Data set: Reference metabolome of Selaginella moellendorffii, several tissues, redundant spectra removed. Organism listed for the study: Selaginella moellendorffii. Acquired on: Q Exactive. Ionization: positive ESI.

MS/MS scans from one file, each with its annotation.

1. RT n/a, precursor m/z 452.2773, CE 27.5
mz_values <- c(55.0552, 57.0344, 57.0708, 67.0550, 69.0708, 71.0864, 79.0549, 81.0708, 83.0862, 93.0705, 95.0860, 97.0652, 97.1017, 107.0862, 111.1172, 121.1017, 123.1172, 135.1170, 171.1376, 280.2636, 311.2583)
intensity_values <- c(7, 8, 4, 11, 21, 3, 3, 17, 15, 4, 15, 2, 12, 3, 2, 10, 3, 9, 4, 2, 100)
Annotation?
[M+H]+ of LPE 16:1, C21H42NO7P (rule-based lipid annotation).
Assigned peaks: m/z 55.0552 C4H7+; m/z 57.0344 C3H5O+; m/z 57.0708 C4H9+; m/z 67.0550 C5H7+; m/z 69.0708 C5H9+; m/z 81.0708 C6H9+; m/z 83.0862 C6H11+; m/z 93.0705 C7H9+; m/z 95.0860 C7H11+; m/z 97.1017 C7H13+; m/z 121.1017 C9H13+; m/z 135.1170 C10H15+; m/z 311.2583 C19H35O3+

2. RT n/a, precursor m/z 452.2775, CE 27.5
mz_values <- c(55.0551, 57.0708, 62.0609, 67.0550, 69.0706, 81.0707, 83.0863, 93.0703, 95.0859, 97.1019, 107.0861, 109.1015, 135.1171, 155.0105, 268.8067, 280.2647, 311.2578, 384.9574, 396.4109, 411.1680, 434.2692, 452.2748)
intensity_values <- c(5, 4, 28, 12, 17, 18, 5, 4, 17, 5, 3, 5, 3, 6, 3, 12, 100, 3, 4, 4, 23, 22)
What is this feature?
[M+H]+ of LPE 16:1, C21H42NO7P (rule-based lipid annotation).
Assigned peaks: m/z 55.0551 C4H7+; m/z 57.0708 C4H9+; m/z 62.0609 C2H8NO+; m/z 67.0550 C5H7+; m/z 69.0706 C5H9+; m/z 81.0707 C6H9+; m/z 83.0863 C6H11+; m/z 93.0703 C7H9+; m/z 95.0859 C7H11+; m/z 97.1019 C7H13+; m/z 109.1015 C8H13+; m/z 155.0105 C3H8O5P+; m/z 280.2647 C18H34NO+; m/z 311.2578 C19H35O3+; m/z 452.2748 C21H43NO7P+ precursor

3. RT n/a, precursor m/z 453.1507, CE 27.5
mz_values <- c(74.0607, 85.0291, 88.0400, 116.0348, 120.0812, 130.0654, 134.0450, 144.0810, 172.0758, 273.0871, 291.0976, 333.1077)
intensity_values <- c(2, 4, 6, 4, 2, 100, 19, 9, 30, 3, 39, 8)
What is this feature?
Ion C20H25N2O10+, likely [M+H]+ of C20H24N2O10; structure open. Likely class: Nucleoside and nucleotide analogues. Confidence 0.98.
Structure candidates for C20H24N2O10 [M+H]+, most likely first: O=C(O)CC(NC(=O)Cc1cn(C2OC(CO)C(O)C(O)C2O)c2ccccc12)C(=O)O (in silico): 0.16; none of these: 0.84
Assigned peaks: m/z 88.0400 C3H6NO2+; m/z 116.0348 C4H6NO3+; m/z 130.0654 C9H8N+; m/z 134.0450 C4H8NO4+; m/z 144.0810 C10H10N+; m/z 172.0758 C11H10NO+; m/z 291.0976 C14H15N2O5+; m/z 333.1077 C16H17N2O6+

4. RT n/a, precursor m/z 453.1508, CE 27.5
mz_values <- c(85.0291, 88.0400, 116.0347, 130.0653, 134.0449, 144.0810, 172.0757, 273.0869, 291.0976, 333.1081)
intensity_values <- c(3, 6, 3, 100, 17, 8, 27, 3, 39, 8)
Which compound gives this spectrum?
Ion C20H25N2O10+, likely [M+H]+ of C20H24N2O10; structure open. Likely class: Nucleoside and nucleotide analogues. Confidence 0.99.
Structure candidates for C20H24N2O10 [M+H]+, most likely first: O=C(O)CC(NC(=O)Cc1cn(C2OC(CO)C(O)C(O)C2O)c2ccccc12)C(=O)O (in silico): 0.16; none of these: 0.84
Assigned peaks: m/z 88.0400 C3H6NO2+; m/z 130.0653 C9H8N+; m/z 134.0449 C4H8NO4+; m/z 144.0810 C10H10N+; m/z 172.0757 C11H10NO+; m/z 291.0976 C14H15N2O5+; m/z 333.1081 C16H17N2O6+

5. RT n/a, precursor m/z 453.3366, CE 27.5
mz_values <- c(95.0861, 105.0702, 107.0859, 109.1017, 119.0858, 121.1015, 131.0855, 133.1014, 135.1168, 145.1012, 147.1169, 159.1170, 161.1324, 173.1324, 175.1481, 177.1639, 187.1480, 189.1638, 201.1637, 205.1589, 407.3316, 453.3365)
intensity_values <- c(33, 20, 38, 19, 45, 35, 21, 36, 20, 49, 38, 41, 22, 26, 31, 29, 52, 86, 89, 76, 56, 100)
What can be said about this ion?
The ion is C30H45O3+. Likely class: Prenol lipids. Confidence 1.00.
Assigned peaks: m/z 95.0861 C7H11+; m/z 105.0702 C8H9+; m/z 107.0859 C8H11+; m/z 109.1017 C8H13+; m/z 119.0858 C9H11+; m/z 121.1015 C9H13+; m/z 131.0855 C10H11+; m/z 133.1014 C10H13+; m/z 135.1168 C10H15+; m/z 145.1012 C11H13+; m/z 147.1169 C11H15+; m/z 159.1170 C12H15+; m/z 161.1324 C12H17+; m/z 173.1324 C13H17+; m/z 175.1481 C13H19+; m/z 177.1639 C13H21+; m/z 187.1480 C14H19+; m/z 189.1638 C14H21+; m/z 201.1637 C15H21+; m/z 205.1589 C14H21O+; m/z 407.3316 C29H43O+ (loss of CH2O2); m/z 453.3365 C30H45O3+ precursor

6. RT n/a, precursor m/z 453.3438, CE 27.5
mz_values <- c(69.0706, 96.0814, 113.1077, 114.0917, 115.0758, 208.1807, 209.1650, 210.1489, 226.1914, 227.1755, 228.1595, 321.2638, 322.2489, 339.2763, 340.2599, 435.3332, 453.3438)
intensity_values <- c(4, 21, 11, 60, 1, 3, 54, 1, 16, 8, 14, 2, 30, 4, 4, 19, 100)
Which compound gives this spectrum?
The ion is C24H45N4O4+. Likely class: Lactams. Confidence 0.99.
Assigned peaks: m/z 69.0706 C5H9+; m/z 96.0814 C6H10N+; m/z 113.1077 C6H13N2+; m/z 114.0917 C6H12NO+; m/z 208.1807 C12H22N3+; m/z 209.1650 C12H21N2O+; m/z 226.1914 C12H24N3O+; m/z 227.1755 C12H23N2O2+; m/z 228.1595 C12H22NO3+; m/z 322.2489 C18H32N3O2+; m/z 339.2763 C18H35N4O2+; m/z 340.2599 C18H34N3O3+; m/z 435.3332 C24H43N4O3+ (loss of H2O); m/z 453.3438 C24H45N4O4+ precursor

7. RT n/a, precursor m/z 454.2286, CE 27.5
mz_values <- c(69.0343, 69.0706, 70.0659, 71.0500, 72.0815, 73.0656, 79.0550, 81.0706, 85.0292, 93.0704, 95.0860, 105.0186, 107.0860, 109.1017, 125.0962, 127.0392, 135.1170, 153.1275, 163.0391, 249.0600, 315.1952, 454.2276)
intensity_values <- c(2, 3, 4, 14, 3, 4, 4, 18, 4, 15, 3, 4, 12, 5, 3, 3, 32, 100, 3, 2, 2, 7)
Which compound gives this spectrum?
Ion C19H36NO11+, likely [M+NH4]+ of C19H32O11; structure open. Confidence 0.99.
Assigned peaks: m/z 71.0500 C4H7O+; m/z 73.0656 C4H9O+; m/z 81.0706 C6H9+; m/z 93.0704 C7H9+; m/z 107.0860 C8H11+; m/z 109.1017 C8H13+; m/z 135.1170 C10H15+; m/z 153.1275 C10H17O+; m/z 454.2276 C19H36NO11+ precursor

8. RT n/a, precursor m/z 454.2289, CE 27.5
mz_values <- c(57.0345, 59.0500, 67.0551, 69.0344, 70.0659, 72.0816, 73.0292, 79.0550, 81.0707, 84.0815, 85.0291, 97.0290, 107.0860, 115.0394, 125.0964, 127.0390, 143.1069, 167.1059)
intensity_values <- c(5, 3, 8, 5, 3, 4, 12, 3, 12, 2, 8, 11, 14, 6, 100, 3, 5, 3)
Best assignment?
Ion C19H36NO11+, likely [M+NH4]+ of C19H32O11; structure open. Likely class: Fatty Acyls. Confidence 0.95.
Structure candidates for C19H32O11 [M+NH4]+, most likely first: CC(=O)CCC=C(C)COC1OC(COC2OCC(O)(CO)C2O)C(O)C(O)C1O (in silico): 0.15; none of these: 0.85
Assigned peaks: m/z 57.0345 C3H5O+; m/z 67.0551 C5H7+; m/z 69.0344 C4H5O+; m/z 73.0292 C3H5O2+; m/z 81.0707 C6H9+; m/z 85.0291 C4H5O2+; m/z 97.0290 C5H5O2+; m/z 107.0860 C8H11+; m/z 115.0394 C5H7O3+; m/z 125.0964 C8H13O+; m/z 143.1069 C8H15O2+

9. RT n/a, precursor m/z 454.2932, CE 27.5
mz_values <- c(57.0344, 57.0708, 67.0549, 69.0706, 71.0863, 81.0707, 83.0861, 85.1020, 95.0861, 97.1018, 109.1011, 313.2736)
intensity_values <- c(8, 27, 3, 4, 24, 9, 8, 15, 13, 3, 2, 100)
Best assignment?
[M+H]+ of LPE 16:0, C21H44NO7P (rule-based lipid annotation).
Assigned peaks: m/z 57.0344 C3H5O+; m/z 57.0708 C4H9+; m/z 71.0863 C5H11+; m/z 81.0707 C6H9+; m/z 83.0861 C6H11+; m/z 85.1020 C6H13+; m/z 95.0861 C7H11+; m/z 313.2736 C19H37O3+

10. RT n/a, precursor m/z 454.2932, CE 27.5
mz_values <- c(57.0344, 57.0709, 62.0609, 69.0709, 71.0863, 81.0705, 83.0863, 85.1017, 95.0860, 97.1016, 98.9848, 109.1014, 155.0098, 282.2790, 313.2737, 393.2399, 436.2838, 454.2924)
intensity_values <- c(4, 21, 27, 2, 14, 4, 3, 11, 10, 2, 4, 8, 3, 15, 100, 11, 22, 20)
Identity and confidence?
LPE 16:0, C21H44NO7P, [M+H]+; lysophosphatidylethanolamine by its class-specific fragments.
Assigned peaks: m/z 57.0709 C4H9+; m/z 62.0609 C2H8NO+; m/z 71.0863 C5H11+; m/z 85.1017 C6H13+; m/z 95.0860 C7H11+; m/z 109.1014 C8H13+; m/z 282.2790 C18H36NO+; m/z 313.2737 C19H37O3+; m/z 393.2399 C19H38O6P+ (loss of C2H7NO); m/z 436.2838 C21H43NO6P+ (loss of H2O); m/z 454.2924 C21H45NO7P+ precursor

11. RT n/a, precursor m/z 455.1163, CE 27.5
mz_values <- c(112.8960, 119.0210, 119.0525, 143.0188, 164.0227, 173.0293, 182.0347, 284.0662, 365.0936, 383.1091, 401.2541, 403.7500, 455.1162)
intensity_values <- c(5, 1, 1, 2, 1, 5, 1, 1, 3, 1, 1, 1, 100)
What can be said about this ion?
Unassigned.

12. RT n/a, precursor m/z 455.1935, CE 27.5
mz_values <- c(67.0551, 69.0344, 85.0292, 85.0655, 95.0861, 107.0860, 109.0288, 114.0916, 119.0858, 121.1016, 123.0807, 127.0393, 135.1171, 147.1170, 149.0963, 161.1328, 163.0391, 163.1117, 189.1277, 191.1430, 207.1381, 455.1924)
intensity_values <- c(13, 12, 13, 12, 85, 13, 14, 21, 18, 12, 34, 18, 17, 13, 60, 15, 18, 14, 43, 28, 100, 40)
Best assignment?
The ion is C22H31O10+. Confidence 0.98.
Assigned peaks: m/z 67.0551 C5H7+; m/z 69.0344 C4H5O+; m/z 85.0292 C4H5O2+; m/z 85.0655 C5H9O+; m/z 95.0861 C7H11+; m/z 107.0860 C8H11+; m/z 109.0288 C6H5O2+; m/z 119.0858 C9H11+; m/z 121.1016 C9H13+; m/z 123.0807 C8H11O+; m/z 127.0393 C6H7O3+; m/z 135.1171 C10H15+; m/z 147.1170 C11H15+; m/z 149.0963 C10H13O+; m/z 161.1328 C12H17+; m/z 163.0391 C9H7O3+; m/z 163.1117 C11H15O+; m/z 189.1277 C13H17O+; m/z 191.1430 C13H19O+; m/z 207.1381 C13H19O2+; m/z 455.1924 C22H31O10+ precursor

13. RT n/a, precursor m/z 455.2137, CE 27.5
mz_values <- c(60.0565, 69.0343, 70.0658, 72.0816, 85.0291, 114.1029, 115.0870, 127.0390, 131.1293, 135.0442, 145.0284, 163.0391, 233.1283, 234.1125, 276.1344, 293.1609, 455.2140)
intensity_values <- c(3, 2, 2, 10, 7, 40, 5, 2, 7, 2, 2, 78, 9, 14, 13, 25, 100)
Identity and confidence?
Ion C20H31N4O8+, likely [M+H]+ of C20H30N4O8; structure open. Likely class: Cinnamic acids and derivatives. Confidence 0.97.
Assigned peaks: m/z 72.0816 C4H10N+; m/z 85.0291 C4H5O2+; m/z 114.1029 C5H12N3+; m/z 115.0870 C5H11N2O+; m/z 131.1293 C5H15N4+; m/z 163.0391 C9H7O3+; m/z 233.1283 C13H17N2O2+; m/z 234.1125 C13H16NO3+; m/z 276.1344 C14H18N3O3+; m/z 293.1609 C14H21N4O3+; m/z 455.2140 C20H31N4O8+ precursor

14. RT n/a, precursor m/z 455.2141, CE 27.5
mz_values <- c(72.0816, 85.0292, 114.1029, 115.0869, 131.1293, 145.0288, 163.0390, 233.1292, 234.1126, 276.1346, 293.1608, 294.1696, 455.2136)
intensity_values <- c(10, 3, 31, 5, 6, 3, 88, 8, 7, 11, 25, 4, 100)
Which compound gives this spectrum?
Ion C20H31N4O8+, likely [M+H]+ of C20H30N4O8; structure open. Likely class: Cinnamic acids and derivatives. Confidence 0.98.
Assigned peaks: m/z 72.0816 C4H10N+; m/z 114.1029 C5H12N3+; m/z 115.0869 C5H11N2O+; m/z 131.1293 C5H15N4+; m/z 163.0390 C9H7O3+; m/z 233.1292 C13H17N2O2+; m/z 234.1126 C13H16NO3+; m/z 276.1346 C14H18N3O3+; m/z 293.1608 C14H21N4O3+; m/z 455.2136 C20H31N4O8+ precursor

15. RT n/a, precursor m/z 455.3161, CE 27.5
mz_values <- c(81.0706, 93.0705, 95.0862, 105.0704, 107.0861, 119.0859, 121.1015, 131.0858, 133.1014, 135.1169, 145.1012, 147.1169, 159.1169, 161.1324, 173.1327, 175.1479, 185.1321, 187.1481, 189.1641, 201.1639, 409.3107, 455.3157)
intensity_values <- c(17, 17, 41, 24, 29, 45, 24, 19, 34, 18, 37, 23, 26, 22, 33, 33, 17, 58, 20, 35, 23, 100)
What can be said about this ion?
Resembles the [M+H-H2O]+ spectrum of Asiatic Acid (CC1CCC2(C(=O)O)CCC3(C)C(=CCC4C5(C)CC(O)C(O)C(C)(CO)C5CCC43C)C2C1C, m/z 471.3469); the precursor differs by -CH4. Ion formula C29H43O4+. The formula is firmer than the structure.
Assigned peaks: m/z 81.0706 C6H9+; m/z 93.0705 C7H9+; m/z 95.0862 C7H11+; m/z 105.0704 C8H9+; m/z 107.0861 C8H11+; m/z 119.0859 C9H11+; m/z 121.1015 C9H13+; m/z 131.0858 C10H11+; m/z 133.1014 C10H13+; m/z 135.1169 C10H15+; m/z 145.1012 C11H13+; m/z 147.1169 C11H15+; m/z 159.1169 C12H15+; m/z 161.1324 C12H17+; m/z 173.1327 C13H17+; m/z 175.1479 C13H19+; m/z 185.1321 C14H17+; m/z 187.1481 C14H19+; m/z 189.1641 C14H21+; m/z 201.1639 C15H21+; m/z 409.3107 C28H41O2+ (loss of CH2O2); m/z 455.3157 C29H43O4+ precursor

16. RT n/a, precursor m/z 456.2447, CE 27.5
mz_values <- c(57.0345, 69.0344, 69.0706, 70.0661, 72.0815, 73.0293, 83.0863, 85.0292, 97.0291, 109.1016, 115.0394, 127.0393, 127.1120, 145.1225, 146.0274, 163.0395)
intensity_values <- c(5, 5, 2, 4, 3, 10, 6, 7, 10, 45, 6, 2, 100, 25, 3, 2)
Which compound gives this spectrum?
Ion C19H38NO11+, likely [M+NH4]+ of C19H34O11; structure open. Likely class: Fatty Acyls. Confidence 0.97.
Assigned peaks: m/z 57.0345 C3H5O+; m/z 69.0344 C4H5O+; m/z 73.0293 C3H5O2+; m/z 83.0863 C6H11+; m/z 85.0292 C4H5O2+; m/z 97.0291 C5H5O2+; m/z 109.1016 C8H13+; m/z 115.0394 C5H7O3+; m/z 127.1120 C8H15O+; m/z 145.1225 C8H17O2+

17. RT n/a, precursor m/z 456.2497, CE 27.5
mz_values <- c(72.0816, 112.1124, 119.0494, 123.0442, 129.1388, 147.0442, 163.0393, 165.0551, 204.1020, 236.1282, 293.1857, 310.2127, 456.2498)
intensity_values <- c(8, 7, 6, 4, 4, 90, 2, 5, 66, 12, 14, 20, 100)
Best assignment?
The ion is C25H34N3O5+. Likely class: Cinnamic acids and derivatives. Confidence 1.00.
Assigned peaks: m/z 72.0816 C4H10N+; m/z 112.1124 C7H14N+; m/z 119.0494 C8H7O+; m/z 123.0442 C7H7O2+; m/z 147.0442 C9H7O2+; m/z 165.0551 C9H9O3+; m/z 204.1020 C12H14NO2+; m/z 236.1282 C13H18NO3+; m/z 293.1857 C16H25N2O3+; m/z 310.2127 C16H28N3O3+; m/z 456.2498 C25H34N3O5+ precursor

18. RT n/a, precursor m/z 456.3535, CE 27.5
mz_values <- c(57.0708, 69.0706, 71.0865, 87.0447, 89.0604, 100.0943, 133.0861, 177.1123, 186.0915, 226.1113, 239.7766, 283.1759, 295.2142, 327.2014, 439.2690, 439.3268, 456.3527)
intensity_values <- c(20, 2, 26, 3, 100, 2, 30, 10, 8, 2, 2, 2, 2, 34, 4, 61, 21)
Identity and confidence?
Ion C22H50NO8+, likely [M+NH4]+ of C22H46O8; structure open. Likely class: Organooxygen compounds. Confidence 0.97.
Structure candidates for C22H46O8 [M+NH4]+, most likely first: CCCCCCCCOCCOCCOCCOCCOCCOCCOCCO: 0.47; CCCCC(CC)COCCOCCOCCOCCOCCOCCOCCO: 0.09; none of these: 0.44
Assigned peaks: m/z 57.0708 C4H9+; m/z 71.0865 C5H11+; m/z 89.0604 C4H9O2+; m/z 133.0861 C6H13O3+; m/z 177.1123 C8H17O4+; m/z 327.2014 C14H31O8+; m/z 439.3268 C22H47O8+ (loss of NH3); m/z 456.3527 C22H50NO8+ precursor

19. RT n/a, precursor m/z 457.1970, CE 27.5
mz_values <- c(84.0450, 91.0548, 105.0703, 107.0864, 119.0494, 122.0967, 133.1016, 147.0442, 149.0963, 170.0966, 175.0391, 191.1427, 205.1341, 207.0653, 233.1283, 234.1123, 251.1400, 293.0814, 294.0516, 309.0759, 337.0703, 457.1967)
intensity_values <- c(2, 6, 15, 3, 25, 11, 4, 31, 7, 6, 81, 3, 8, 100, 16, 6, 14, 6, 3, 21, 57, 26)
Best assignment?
Ion C24H29N2O7+, likely [M+H]+ of C24H28N2O7; structure open. Confidence 0.96.
Assigned peaks: m/z 91.0548 C7H7+; m/z 105.0703 C8H9+; m/z 119.0494 C8H7O+; m/z 122.0967 C8H12N+; m/z 147.0442 C9H7O2+; m/z 149.0963 C10H13O+; m/z 170.0966 C12H12N+; m/z 175.0391 C10H7O3+; m/z 205.1341 C12H17N2O+; m/z 207.0653 C11H11O4+; m/z 233.1283 C13H17N2O2+; m/z 234.1123 C13H16NO3+; m/z 251.1400 C13H19N2O3+; m/z 293.0814 C18H13O4+; m/z 309.0759 C18H13O5+; m/z 457.1967 C24H29N2O7+ precursor

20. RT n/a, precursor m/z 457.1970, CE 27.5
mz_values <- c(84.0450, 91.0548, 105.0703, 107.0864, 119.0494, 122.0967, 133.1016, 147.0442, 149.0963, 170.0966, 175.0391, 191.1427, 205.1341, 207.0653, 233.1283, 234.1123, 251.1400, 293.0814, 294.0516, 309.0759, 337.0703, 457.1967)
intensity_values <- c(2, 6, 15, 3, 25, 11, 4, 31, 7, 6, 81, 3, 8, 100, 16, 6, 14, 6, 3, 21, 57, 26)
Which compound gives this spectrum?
Ion C24H29N2O7+, likely [M+H]+ of C24H28N2O7; structure open. Confidence 0.96.
Assigned peaks: m/z 91.0548 C7H7+; m/z 105.0703 C8H9+; m/z 119.0494 C8H7O+; m/z 122.0967 C8H12N+; m/z 147.0442 C9H7O2+; m/z 149.0963 C10H13O+; m/z 170.0966 C12H12N+; m/z 175.0391 C10H7O3+; m/z 205.1341 C12H17N2O+; m/z 207.0653 C11H11O4+; m/z 233.1283 C13H17N2O2+; m/z 234.1123 C13H16NO3+; m/z 251.1400 C13H19N2O3+; m/z 293.0814 C18H13O4+; m/z 309.0759 C18H13O5+; m/z 457.1967 C24H29N2O7+ precursor
